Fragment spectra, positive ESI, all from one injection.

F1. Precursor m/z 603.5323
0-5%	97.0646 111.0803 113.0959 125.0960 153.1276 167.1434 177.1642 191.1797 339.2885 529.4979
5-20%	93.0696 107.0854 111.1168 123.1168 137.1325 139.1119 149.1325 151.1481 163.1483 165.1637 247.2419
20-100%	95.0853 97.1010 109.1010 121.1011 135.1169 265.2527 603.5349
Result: Likely formula C39H72O5 ([M+H-H2O]+, ion C39H71O4+). Likely class: Glycerolipids. Estimated probability 0.96. RT = 1406 s.
Peaks: 93.0696 = C7H9+ | 95.0853 = C7H11+ | 97.0646 = C6H9O+ | 97.1010 = C7H13+ | 107.0854 = C8H11+ | 109.1010 = C8H13+ | 111.0803 = C7H11O+ | 111.1168 = C8H15+ | 113.0959 = C7H13O+ | 121.1011 = C9H13+ | 123.1168 = C9H15+ | 125.0960 = C8H13O+ | 135.1169 = C10H15+ | 137.1325 = C10H17+ | 139.1119 = C9H15O+ | 149.1325 = C11H17+ | 151.1481 = C11H19+ | 153.1276 = C10H17O+ | 163.1483 = C12H19+ | 165.1637 = C12H21+ | 167.1434 = C11H19O+ | 177.1642 = C13H21+ | 191.1797 = C14H23+ | 247.2419 = C18H31+ | 265.2527 = C18H33O+ | 339.2885 = C21H39O3+ | 529.4979 = C36H65O2+ | 603.5349 = precursor

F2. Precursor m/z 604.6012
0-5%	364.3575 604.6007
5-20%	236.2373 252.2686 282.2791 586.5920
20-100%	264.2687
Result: ceramide; Cer 18:1;O2/22:0; C40H79NO3; [M+H-H2O]+. Double-bond positions are not determined. RT = 1417 s.
Peaks: 236.2373 = C16H30N+ | 252.2686 = C17H34N+ | 264.2687 = C18H34N+ | 282.2791 = C18H36NO+ | 364.3575 = C24H46NO+ | 586.5920 = C40H76NO+ | 604.6007 = precursor

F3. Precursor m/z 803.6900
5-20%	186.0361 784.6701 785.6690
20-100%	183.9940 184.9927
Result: No annotation. RT = 1419 s

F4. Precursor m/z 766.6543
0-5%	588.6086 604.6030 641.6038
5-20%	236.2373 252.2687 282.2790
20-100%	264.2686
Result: Likely formula C46H89NO8 ([M+H-H2O]+, ion C46H88NO7+). Estimated probability 0.98. RT = 1421 s.
Peaks: 236.2373 = C16H30N+ | 252.2687 = C17H34N+ | 264.2686 = C18H34N+ | 282.2790 = C18H36NO+ | 588.6086 = C40H78NO+

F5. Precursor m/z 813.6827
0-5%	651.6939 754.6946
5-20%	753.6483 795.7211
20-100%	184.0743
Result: [M+H]+ of SM 42:2;O2, C47H93N2O6P (rule-based lipid annotation). RT = 1432 s

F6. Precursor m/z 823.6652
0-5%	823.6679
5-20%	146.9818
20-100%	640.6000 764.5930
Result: Likely formula C46H93N2O6P ([M+Na]+, ion C46H93N2NaO6P+). Likely class: Sphingolipids. Estimated probability 0.92. RT = 1436 s.
Peaks: 146.9818 = C2H5NaO4P+ | 764.5930 = C43H84NNaO6P+ | 823.6679 = precursor

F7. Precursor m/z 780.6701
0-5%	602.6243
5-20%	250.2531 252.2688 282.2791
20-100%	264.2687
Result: Likely formula C47H91NO8 ([M+H-H2O]+, ion C47H90NO7+). Likely class: Sphingolipids. Estimated probability 0.99. RT = 1441 s.
Peaks: 250.2531 = C17H32N+ | 252.2688 = C17H34N+ | 264.2687 = C18H34N+ | 282.2791 = C18H36NO+ | 602.6243 = C41H80NO+

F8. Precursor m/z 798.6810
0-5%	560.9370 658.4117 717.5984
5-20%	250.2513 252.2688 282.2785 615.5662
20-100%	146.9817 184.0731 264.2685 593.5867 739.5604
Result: Fragments are those of a hexosylceramide. Mass fits HexCer 18:1;O2/23:0, C47H91NO8, as [M+H]+. RT = 1441 s.
Peaks: 252.2688 = C17H34N+ | 264.2685 = C18H34N+ | 282.2785 = C18H36NO+ | 593.5867 = C39H77O3+

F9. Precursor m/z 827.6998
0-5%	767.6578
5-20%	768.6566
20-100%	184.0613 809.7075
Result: No confident match or formula. RT = 1446 s

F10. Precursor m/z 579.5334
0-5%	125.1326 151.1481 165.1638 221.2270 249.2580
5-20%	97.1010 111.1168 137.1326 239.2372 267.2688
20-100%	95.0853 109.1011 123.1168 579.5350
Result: The ion is C37H71O4+. Likely class: Glycerolipids. Estimated probability 1.00. RT = 1453 s.
Peaks: 95.0853 = C7H11+ | 97.1010 = C7H13+ | 109.1011 = C8H13+ | 111.1168 = C8H15+ | 123.1168 = C9H15+ | 125.1326 = C9H17+ | 137.1326 = C10H17+ | 151.1481 = C11H19+ | 165.1638 = C12H21+ | 221.2270 = C16H29+ | 239.2372 = C16H31O+ | 249.2580 = C18H33+ | 267.2688 = C18H35O+ | 579.5350 = precursor

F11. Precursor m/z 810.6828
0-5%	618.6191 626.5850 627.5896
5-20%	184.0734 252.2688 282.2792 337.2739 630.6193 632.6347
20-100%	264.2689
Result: Fragments are those of a hexosylceramide. Mass fits HexCer 18:1;O2/24:1, C48H91NO8, as [M+H]+. Double-bond positions are not determined. RT = 1454 s.
Peaks: 252.2688 = C17H34N+ | 264.2689 = C18H34N+ | 282.2792 = C18H36NO+ | 337.2739 = C21H37O3+ | 630.6193 = C42H80NO2+ | 632.6347 = C42H82NO2+

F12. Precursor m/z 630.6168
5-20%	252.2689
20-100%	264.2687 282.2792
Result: Head-group and chain ions give ceramide: Cer 18:1;O2/24:1, C42H81NO3, [M+H-H2O]+. RT = 1465 s.
Peaks: 252.2689 = C17H34N+ | 264.2687 = C18H34N+ | 282.2792 = C18H36NO+

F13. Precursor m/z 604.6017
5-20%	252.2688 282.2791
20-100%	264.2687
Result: Fragments are those of a ceramide. Mass fits Cer 18:1;O2/22:0, C40H79NO3, as [M+H-H2O]+. RT = 1469 s.
Peaks: 252.2688 = C17H34N+ | 264.2687 = C18H34N+ | 282.2791 = C18H36NO+

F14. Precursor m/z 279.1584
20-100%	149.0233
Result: Likely formula C16H22O4 ([M+H]+, ion C16H23O4+). Likely class: Benzene and substituted derivatives. Estimated probability 0.92. RT = 1472 s.
Peaks: 149.0233 = C8H5O3+
Possible structures for C16H22O4 [M+H]+ (probability): 19% Diisobutyl phthalate, CC(C)COC(=O)c1ccccc1C(=O)OCC(C)C | 7% Dibutyl phthalate, CCCCOC(=O)c1ccccc1C(=O)OCCCC | 6% Octyl hydrogen phthalate, CCCCCCCCOC(=O)c1ccccc1C(=O)O | 68% none of these

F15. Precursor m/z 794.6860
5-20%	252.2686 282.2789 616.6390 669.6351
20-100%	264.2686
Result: Likely formula C48H93NO8 ([M+H-H2O]+, ion C48H92NO7+). Likely class: Sphingolipids. Estimated probability 0.98. RT = 1474 s.
Peaks: 252.2686 = C17H34N+ | 264.2686 = C18H34N+ | 282.2789 = C18H36NO+ | 616.6390 = C42H82NO+

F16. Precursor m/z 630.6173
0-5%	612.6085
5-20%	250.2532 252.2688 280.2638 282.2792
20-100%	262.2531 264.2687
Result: ceramide; Cer 42:2;O2; C42H81NO3; [M+H-H2O]+. RT = 1474 s.
Peaks: 250.2532 = C17H32N+ | 252.2688 = C17H34N+ | 262.2531 = C18H32N+ | 264.2687 = C18H34N+ | 280.2638 = C18H34NO+ | 282.2792 = C18H36NO+

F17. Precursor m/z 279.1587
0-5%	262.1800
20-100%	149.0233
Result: Likely formula C16H22O4 ([M+H]+, ion C16H23O4+). Likely class: Benzene and substituted derivatives. Estimated probability 0.90. RT = 1490 s.
Peaks: 149.0233 = C8H5O3+
Possible structures for C16H22O4 [M+H]+ (probability): 29% Diisobutyl phthalate, CC(C)COC(=O)c1ccccc1C(=O)OCC(C)C | 7% Dibutyl phthalate, CCCCOC(=O)c1ccccc1C(=O)OCCCC | 6% Octyl hydrogen phthalate, CCCCCCCCOC(=O)c1ccccc1C(=O)O | 58% none of these

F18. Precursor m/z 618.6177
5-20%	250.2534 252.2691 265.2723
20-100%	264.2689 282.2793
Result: Level 3: Cer 18:1;O2/23:0 | C41H81NO3 | [M+H-H2O]+. Double-bond positions are not determined. RT = 1493 s.
Peaks: 250.2534 = C17H32N+ | 252.2691 = C17H34N+ | 264.2689 = C18H34N+ | 282.2793 = C18H36NO+

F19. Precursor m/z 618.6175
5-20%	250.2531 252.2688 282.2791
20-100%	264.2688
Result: ceramide; Cer 18:1;O2/23:0; C41H81NO3; [M+H-H2O]+. Double-bond positions are not determined. RT = 1502 s.
Peaks: 250.2531 = C17H32N+ | 252.2688 = C17H34N+ | 264.2688 = C18H34N+ | 282.2791 = C18H36NO+

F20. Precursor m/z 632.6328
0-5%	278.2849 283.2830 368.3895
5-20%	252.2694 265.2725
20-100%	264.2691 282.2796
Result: Head-group and chain ions give ceramide: Cer 18:1;O2/24:0, C42H83NO3, [M+H-H2O]+. RT = 1515 s.
Peaks: 252.2694 = C17H34N+ | 264.2691 = C18H34N+ | 282.2796 = C18H36NO+

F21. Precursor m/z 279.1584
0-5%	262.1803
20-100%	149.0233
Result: Likely formula C16H22O4 ([M+H]+, ion C16H23O4+). Likely class: Benzene and substituted derivatives. Estimated probability 0.96. RT = 1520 s.
Peaks: 149.0233 = C8H5O3+
Possible structures for C16H22O4 [M+H]+ (probability): 30% Dibutyl phthalate, CCCCOC(=O)c1ccccc1C(=O)OCCCC | 8% Diisobutyl phthalate, CC(C)COC(=O)c1ccccc1C(=O)OCC(C)C | 5% Octyl hydrogen phthalate, CCCCCCCCOC(=O)c1ccccc1C(=O)O | 57% none of these

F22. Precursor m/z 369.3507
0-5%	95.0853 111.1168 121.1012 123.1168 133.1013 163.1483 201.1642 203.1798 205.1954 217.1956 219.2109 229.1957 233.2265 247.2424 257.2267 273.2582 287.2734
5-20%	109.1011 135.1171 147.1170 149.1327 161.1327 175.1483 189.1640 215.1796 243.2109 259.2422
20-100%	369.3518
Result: The ion is C27H45+. Likely class: Steroids and steroid derivatives. Estimated probability 1.00. RT = 1521 s.
Peaks: 95.0853 = C7H11+ | 109.1011 = C8H13+ | 111.1168 = C8H15+ | 121.1012 = C9H13+ | 123.1168 = C9H15+ | 133.1013 = C10H13+ | 135.1171 = C10H15+ | 147.1170 = C11H15+ | 149.1327 = C11H17+ | 161.1327 = C12H17+ | 163.1483 = C12H19+ | 175.1483 = C13H19+ | 189.1640 = C14H21+ | 201.1642 = C15H21+ | 203.1798 = C15H23+ | 205.1954 = C15H25+ | 215.1796 = C16H23+ | 217.1956 = C16H25+ | 219.2109 = C16H27+ | 229.1957 = C17H25+ | 233.2265 = C17H29+ | 243.2109 = C18H27+ | 247.2424 = C18H31+ | 257.2267 = C19H29+ | 259.2422 = C19H31+ | 273.2582 = C20H33+ | 287.2734 = C21H35+ | 369.3518 = precursor

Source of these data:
Source: Homo sapiens
Instrument: LTQ Velos ETD
Clinical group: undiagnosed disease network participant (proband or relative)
Material: blood plasma
Method: LC-MS/MS lipidomics positive mode
Title: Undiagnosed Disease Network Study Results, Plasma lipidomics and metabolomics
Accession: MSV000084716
